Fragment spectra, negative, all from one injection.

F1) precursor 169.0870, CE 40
52.019 <165>
66.035 <105>
71.014 <145> = C3H3O2- (loss of C6H10O)
107.051 <107> = C7H7O- (loss of C2H6O2)
125.097 <999> = C8H13O- (loss of CO2)
Annotation: C9H13O3-; most likely C9H14O3 as [M-H]-. No structure assigned. RT 24.3 min.
Structure candidates for C9H14O3 [M-H]-, most likely first: CC(=O)C1CC(C(=O)O)C1(C)C (0.09) | 2,2-dimethyl-4-oxocyclohexane-1-carboxylic acid, CC1(C)CC(=O)CCC1C(=O)O (0.08) | 3,3-dimethyl-4-oxocyclohexane-1-carboxylic acid, CC1(C)CC(C(=O)O)CCC1=O (0.05) | 2,2-dimethyl-5-oxocyclohexane-1-carboxylic acid, CC1(C)CCC(=O)CC1C(=O)O (0.04) | 1-methyl-2-oxabicyclo[2.2.2]octane-3-carboxylic acid, CC12CCC(CC1)C(C(=O)O)O2 (0.03) | something else (0.71)

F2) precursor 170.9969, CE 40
59.014 <85> = C2H3O2- (loss of CH4O4S)
60.897 <42>
78.037 <43>
96.960 <546> = HO4S- (loss of C3H6O2)
127.076 <289>
127.113 <143>
148.813 <40>
170.997 <999> = C3H7O6S- (precursor)
Annotation: Composition C3H7O6S-; not identified further. Likely class: Organic sulfuric acids and derivatives. RT 24.3 min.

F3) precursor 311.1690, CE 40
112.923 <19>
116.890 <19>
183.012 <477> = C8H7O3S- (loss of C9H20)
184.020 <75> = C8H8O3S-•
197.029 <22> = C9H9O3S- (loss of C8H18)
311.169 <999> = C17H27O3S- (precursor)
Annotation: C17H27O3S-; most likely C17H28O3S as [M-H]-. No structure assigned. Likely class: Benzene and substituted derivatives. RT 24.3 min.
Structure candidates for C17H28O3S [M-H]-, most likely first: 4-undecan-3-ylbenzenesulfonic acid, CCCCCCCCC(CC)c1ccc(S(=O)(=O)O)cc1 (0.13) | 4-undecan-6-ylbenzenesulfonic acid, CCCCCC(CCCCC)c1ccc(S(=O)(=O)O)cc1 (0.11) | C11-LAS, CCCCCCC(CCCC)c1ccc(S(=O)(=O)O)cc1 (0.07) | 4-undecan-2-ylbenzenesulfonic acid, CCCCCCCCCC(C)c1ccc(S(=O)(=O)O)cc1 (0.07) | something else (0.62)

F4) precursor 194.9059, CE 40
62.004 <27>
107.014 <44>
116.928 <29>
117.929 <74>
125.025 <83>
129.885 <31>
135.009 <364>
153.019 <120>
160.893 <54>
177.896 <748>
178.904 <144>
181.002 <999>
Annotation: No confident match or formula. RT 24.3 min.

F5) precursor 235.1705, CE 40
59.020 <16>
61.988 <65>
85.871 <15>
88.001 <25>
142.985 <19>
156.896 <21>
177.092 <77> = C11H13O2- (loss of C4H10)
178.100 <40>
190.849 <102>
203.080 <17>
205.123 <100> = C13H17O2- (loss of C2H6)
220.147 <999> = C14H20O2-•
229.146 <23>
235.170 <110> = C15H23O2- (precursor)
Annotation: C15H23O2-; most likely C15H24O2 as [M-H]-. No structure assigned. RT 24.4 min.
Structure candidates for C15H24O2 [M-H]-, most likely first: 2,6-di-tert-butyl-4-methoxyphenol, COc1cc(C(C)(C)C)c(O)c(C(C)(C)C)c1 (0.31) | 2,5-Di-tert-butyl-4-methoxyphenol, COc1cc(C(C)(C)C)c(O)cc1C(C)(C)C (0.16) | something else (0.53)

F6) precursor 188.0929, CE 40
73.030 <71> = C3H5O2- (loss of C5H9NO2)
99.926 <97>
102.056 <999> = C4H8NO2- (loss of C4H6O2)
149.051 <74>
169.044 <83>
Annotation: Composition C8H14NO4-; not identified further. Likely class: Carboxylic acids and derivatives. RT 24.4 min.

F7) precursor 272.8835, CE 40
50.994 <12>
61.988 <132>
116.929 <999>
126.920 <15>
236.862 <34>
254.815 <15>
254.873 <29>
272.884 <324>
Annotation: No annotation. RT 24.4 min.

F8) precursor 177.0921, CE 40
65.952 <111>
73.030 <135> = C3H5O2- (loss of C8H8)
121.127 <115>
149.098 <316> = C10H13O- (loss of CO)
177.092 <999> = C11H13O2- (precursor)
Annotation: C11H13O2-; most likely C11H14O2 as [M-H]-. No structure assigned. RT 24.4 min.

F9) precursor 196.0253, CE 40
79.019 <31>
107.014 <78>
116.928 <33>
117.929 <43>
125.024 <60> = C6H5O3- (loss of C2HNO2)
135.009 <301>
153.019 <116> = C7H5O4- (loss of HNCO)
160.893 <33>
177.895 <768>
178.903 <110>
181.002 <999>
196.025 <442> = C8H6NO5- (precursor)
Annotation: C8H6NO5-; most likely C8H7NO5 as [M-H]-. No structure assigned. RT 24.4 min.
Structure candidates for C8H7NO5 [M-H]-, most likely first: 5-Nitrovanillin, COc1cc(C=O)cc([N+](=O)[O-])c1O (0.60) | (4-hydroxy-3-methoxyphenyl)-nitromethanone, COc1cc(C(=O)[N+](=O)[O-])ccc1O (0.03) | something else (0.37)

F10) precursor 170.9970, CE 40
59.014 <54> = C2H3O2- (loss of CH4O4S)
71.050 <59>
96.960 <576> = HO4S- (loss of C3H6O2)
127.077 <213>
127.113 <106>
153.092 <61>
166.100 <51>
170.997 <999> = C3H7O6S- (precursor)
Annotation: Composition C3H7O6S-; not identified further. RT 24.5 min.

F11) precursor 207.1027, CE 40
61.988 <357>
77.112 <155>
85.066 <224> = C5H9O- (loss of C7H6O2)
93.035 <951> = C6H5O- (loss of C6H10O2)
137.024 <878> = C7H5O3- (loss of C5H10)
138.103 <158>
177.855 <171>
207.103 <999> = C12H15O3- (precursor)
Annotation: Composition C12H15O3-; not identified further. RT 24.5 min.

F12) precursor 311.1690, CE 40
100.894 <19>
125.086 <18>
183.012 <428> = C8H7O3S- (loss of C9H20)
184.020 <58> = C8H8O3S-•
197.029 <30> = C9H9O3S- (loss of C8H18)
198.037 <29>
213.004 <23>
311.169 <999> = C17H27O3S- (precursor)
Annotation: C17H27O3S-; most likely C17H28O3S as [M-H]-. No structure assigned. RT 24.5 min.
Structure candidates for C17H28O3S [M-H]-, most likely first: 4-undecan-3-ylbenzenesulfonic acid, CCCCCCCCC(CC)c1ccc(S(=O)(=O)O)cc1 (0.13) | 4-undecan-6-ylbenzenesulfonic acid, CCCCCC(CCCCC)c1ccc(S(=O)(=O)O)cc1 (0.11) | C11-LAS, CCCCCCC(CCCC)c1ccc(S(=O)(=O)O)cc1 (0.07) | 4-undecan-2-ylbenzenesulfonic acid, CCCCCCCCCC(C)c1ccc(S(=O)(=O)O)cc1 (0.07) | something else (0.62)

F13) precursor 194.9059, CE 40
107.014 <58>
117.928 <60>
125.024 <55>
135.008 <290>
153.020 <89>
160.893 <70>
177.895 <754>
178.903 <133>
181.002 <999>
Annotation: No annotation. RT 24.5 min.

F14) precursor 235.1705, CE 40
61.988 <31>
88.000 <19>
89.121 <14>
156.895 <36>
177.092 <78> = C11H13O2- (loss of C4H10)
178.100 <34>
190.849 <82>
194.998 <17>
205.124 <83> = C13H17O2- (loss of C2H6)
220.147 <999> = C14H20O2-•
220.168 <13>
235.170 <89> = C15H23O2- (precursor)
Annotation: C15H23O2-; most likely C15H24O2 as [M-H]-. No structure assigned. RT 24.5 min.
Structure candidates for C15H24O2 [M-H]-, most likely first: 2,6-di-tert-butyl-4-methoxyphenol, COc1cc(C(C)(C)C)c(O)c(C(C)(C)C)c1 (0.31) | 2,5-Di-tert-butyl-4-methoxyphenol, COc1cc(C(C)(C)C)c(O)cc1C(C)(C)C (0.16) | something else (0.53)

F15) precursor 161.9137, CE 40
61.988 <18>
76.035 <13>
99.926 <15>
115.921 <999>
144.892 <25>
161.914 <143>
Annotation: Unassigned. RT 24.6 min.

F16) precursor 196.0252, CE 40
53.042 <32>
79.019 <36>
107.014 <53>
117.929 <79>
125.024 <66> = C6H5O3- (loss of C2HNO2)
135.009 <309>
153.019 <134> = C7H5O4- (loss of HNCO)
160.892 <58>
177.895 <813>
178.903 <128>
181.002 <999>
196.025 <479> = C8H6NO5- (precursor)
Annotation: C8H6NO5-; most likely C8H7NO5 as [M-H]-. No structure assigned. Likely class: Benzene and substituted derivatives. RT 24.6 min.
Structure candidates for C8H7NO5 [M-H]-, most likely first: 5-Nitrovanillin, COc1cc(C=O)cc([N+](=O)[O-])c1O (0.60) | (4-hydroxy-3-methoxyphenyl)-nitromethanone, COc1cc(C(=O)[N+](=O)[O-])ccc1O (0.03) | something else (0.37)

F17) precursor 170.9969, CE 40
59.014 <62> = C2H3O2- (loss of CH4O4S)
71.050 <55>
73.098 <41>
96.960 <724> = HO4S- (loss of C3H6O2)
127.077 <291>
127.113 <124>
170.997 <999> = C3H7O6S- (precursor)
Annotation: Composition C3H7O6S-; not identified further. RT 24.7 min.

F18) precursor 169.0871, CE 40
66.035 <98>
71.014 <169> = C3H3O2- (loss of C6H10O)
125.097 <999> = C8H13O- (loss of CO2)
Annotation: C9H13O3-; most likely C9H14O3 as [M-H]-. No structure assigned. RT 24.7 min.
Structure candidates for C9H14O3 [M-H]-, most likely first: CC(=O)C1CC(C(=O)O)C1(C)C (0.10) | 2,2-dimethyl-4-oxocyclohexane-1-carboxylic acid, CC1(C)CC(=O)CCC1C(=O)O (0.08) | 3,3-dimethyl-4-oxocyclohexane-1-carboxylic acid, CC1(C)CC(C(=O)O)CCC1=O (0.05) | 2,2-dimethyl-5-oxocyclohexane-1-carboxylic acid, CC1(C)CCC(=O)CC1C(=O)O (0.04) | 1-methyl-2-oxabicyclo[2.2.2]octane-3-carboxylic acid, CC12CCC(CC1)C(C(=O)O)O2 (0.03) | something else (0.70)

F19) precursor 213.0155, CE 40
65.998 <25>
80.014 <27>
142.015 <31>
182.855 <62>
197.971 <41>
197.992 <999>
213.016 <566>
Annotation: C7H5N2O6-; most likely C7H6N2O6 as [M-H]-. No structure assigned. RT 24.7 min.

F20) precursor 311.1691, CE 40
86.908 <24>
166.055 <21>
183.012 <455> = C8H7O3S- (loss of C9H20)
184.021 <54> = C8H8O3S-•
197.027 <33> = C9H9O3S- (loss of C8H18)
311.169 <999> = C17H27O3S- (precursor)
Annotation: C17H27O3S-; most likely C17H28O3S as [M-H]-. No structure assigned. RT 24.7 min.
Structure candidates for C17H28O3S [M-H]-, most likely first: 4-undecan-3-ylbenzenesulfonic acid, CCCCCCCCC(CC)c1ccc(S(=O)(=O)O)cc1 (0.13) | 4-undecan-6-ylbenzenesulfonic acid, CCCCCC(CCCCC)c1ccc(S(=O)(=O)O)cc1 (0.11) | C11-LAS, CCCCCCC(CCCC)c1ccc(S(=O)(=O)O)cc1 (0.07) | 4-undecan-2-ylbenzenesulfonic acid, CCCCCCCCCC(C)c1ccc(S(=O)(=O)O)cc1 (0.07) | something else (0.62)

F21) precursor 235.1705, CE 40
61.988 <50>
73.030 <18>
79.957 <21>
88.001 <21>
99.926 <17>
151.953 <15>
156.895 <28>
170.872 <17>
177.092 <61> = C11H13O2- (loss of C4H10)
178.100 <38>
190.849 <88>
205.124 <100> = C13H17O2- (loss of C2H6)
218.094 <24>
220.147 <999> = C14H20O2-•
235.171 <107> = C15H23O2- (precursor)
Annotation: C15H23O2-; most likely C15H24O2 as [M-H]-. No structure assigned. RT 24.7 min.
Structure candidates for C15H24O2 [M-H]-, most likely first: 2,6-di-tert-butyl-4-methoxyphenol, COc1cc(C(C)(C)C)c(O)c(C(C)(C)C)c1 (0.31) | 2,5-Di-tert-butyl-4-methoxyphenol, COc1cc(C(C)(C)C)c(O)cc1C(C)(C)C (0.16) | something else (0.53)

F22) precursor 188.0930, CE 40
56.996 <85>
73.029 <147> = C3H5O2- (loss of C5H9NO2)
73.969 <53>
102.056 <999> = C4H8NO2- (loss of C4H6O2)
Annotation: Composition C8H14NO4-; not identified further. Likely class: Carboxylic acids and derivatives. RT 24.7 min.

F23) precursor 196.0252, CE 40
79.019 <33>
107.013 <77>
116.928 <50>
117.929 <85>
125.024 <91> = C6H5O3- (loss of C2HNO2)
135.009 <341>
135.085 <24>
153.019 <94> = C7H5O4- (loss of HNCO)
160.893 <69>
177.895 <782>
178.903 <122>
181.002 <999>
196.025 <443> = C8H6NO5- (precursor)
Annotation: C8H6NO5-; most likely C8H7NO5 as [M-H]-. No structure assigned. RT 24.8 min.
Structure candidates for C8H7NO5 [M-H]-, most likely first: 5-Nitrovanillin, COc1cc(C=O)cc([N+](=O)[O-])c1O (0.60) | (4-hydroxy-3-methoxyphenyl)-nitromethanone, COc1cc(C(=O)[N+](=O)[O-])ccc1O (0.03) | something else (0.37)

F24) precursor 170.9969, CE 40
53.014 <40>
59.014 <55> = C2H3O2- (loss of CH4O4S)
87.045 <38>
96.960 <686> = HO4S- (loss of C3H6O2)
127.076 <251>
127.113 <61>
170.997 <999> = C3H7O6S- (precursor)
Annotation: Composition C3H7O6S-; not identified further. RT 24.8 min.

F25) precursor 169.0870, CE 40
66.035 <133>
71.014 <110> = C3H3O2- (loss of C6H10O)
81.953 <110>
125.097 <999> = C8H13O- (loss of CO2)
Annotation: C9H13O3-; most likely C9H14O3 as [M-H]-. No structure assigned. RT 24.8 min.
Structure candidates for C9H14O3 [M-H]-, most likely first: CC(=O)C1CC(C(=O)O)C1(C)C (0.10) | 2,2-dimethyl-4-oxocyclohexane-1-carboxylic acid, CC1(C)CC(=O)CCC1C(=O)O (0.08) | 3,3-dimethyl-4-oxocyclohexane-1-carboxylic acid, CC1(C)CC(C(=O)O)CCC1=O (0.05) | 2,2-dimethyl-5-oxocyclohexane-1-carboxylic acid, CC1(C)CCC(=O)CC1C(=O)O (0.04) | 1-methyl-2-oxabicyclo[2.2.2]octane-3-carboxylic acid, CC12CCC(CC1)C(C(=O)O)O2 (0.03) | something else (0.70)

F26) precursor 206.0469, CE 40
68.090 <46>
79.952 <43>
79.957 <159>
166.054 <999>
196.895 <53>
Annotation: Unknown. RT 24.8 min.

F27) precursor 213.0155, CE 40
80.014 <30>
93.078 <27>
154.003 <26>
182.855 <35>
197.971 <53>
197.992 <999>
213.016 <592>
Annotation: C7H5N2O6-; most likely C7H6N2O6 as [M-H]-. No structure assigned. RT 24.9 min.

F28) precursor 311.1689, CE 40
183.012 <423> = C8H7O3S- (loss of C9H20)
184.020 <66> = C8H8O3S-•
197.028 <23> = C9H9O3S- (loss of C8H18)
254.810 <22>
304.871 <24>
311.169 <999> = C17H27O3S- (precursor)
Annotation: C17H27O3S-; most likely C17H28O3S as [M-H]-. No structure assigned. Likely class: Benzene and substituted derivatives. RT 24.9 min.
Structure candidates for C17H28O3S [M-H]-, most likely first: 4-undecan-3-ylbenzenesulfonic acid, CCCCCCCCC(CC)c1ccc(S(=O)(=O)O)cc1 (0.13) | 4-undecan-6-ylbenzenesulfonic acid, CCCCCC(CCCCC)c1ccc(S(=O)(=O)O)cc1 (0.11) | C11-LAS, CCCCCCC(CCCC)c1ccc(S(=O)(=O)O)cc1 (0.07) | 4-undecan-2-ylbenzenesulfonic acid, CCCCCCCCCC(C)c1ccc(S(=O)(=O)O)cc1 (0.07) | something else (0.62)

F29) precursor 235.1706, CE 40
61.988 <53>
73.017 <17>
88.000 <22>
156.895 <25>
160.133 <16>
177.092 <73> = C11H13O2- (loss of C4H10)
178.100 <49>
190.850 <105>
194.999 <19>
199.855 <19>
205.123 <113> = C13H17O2- (loss of C2H6)
208.858 <22>
220.147 <999> = C14H20O2-•
235.169 <108> = C15H23O2- (precursor)
Annotation: C15H23O2-; most likely C15H24O2 as [M-H]-. No structure assigned. RT 24.9 min.
Structure candidates for C15H24O2 [M-H]-, most likely first: 2,6-di-tert-butyl-4-methoxyphenol, COc1cc(C(C)(C)C)c(O)c(C(C)(C)C)c1 (0.31) | 2,5-Di-tert-butyl-4-methoxyphenol, COc1cc(C(C)(C)C)c(O)cc1C(C)(C)C (0.16) | something else (0.53)

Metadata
Instrument: Thermo Q Exactive HF-X Orbitrap
Preparation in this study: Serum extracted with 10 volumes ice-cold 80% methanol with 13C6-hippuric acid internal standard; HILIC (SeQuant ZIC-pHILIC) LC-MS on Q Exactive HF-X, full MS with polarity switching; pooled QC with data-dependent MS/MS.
Run type: pooled QC
Method: negative ion data-dependent MS/MS
This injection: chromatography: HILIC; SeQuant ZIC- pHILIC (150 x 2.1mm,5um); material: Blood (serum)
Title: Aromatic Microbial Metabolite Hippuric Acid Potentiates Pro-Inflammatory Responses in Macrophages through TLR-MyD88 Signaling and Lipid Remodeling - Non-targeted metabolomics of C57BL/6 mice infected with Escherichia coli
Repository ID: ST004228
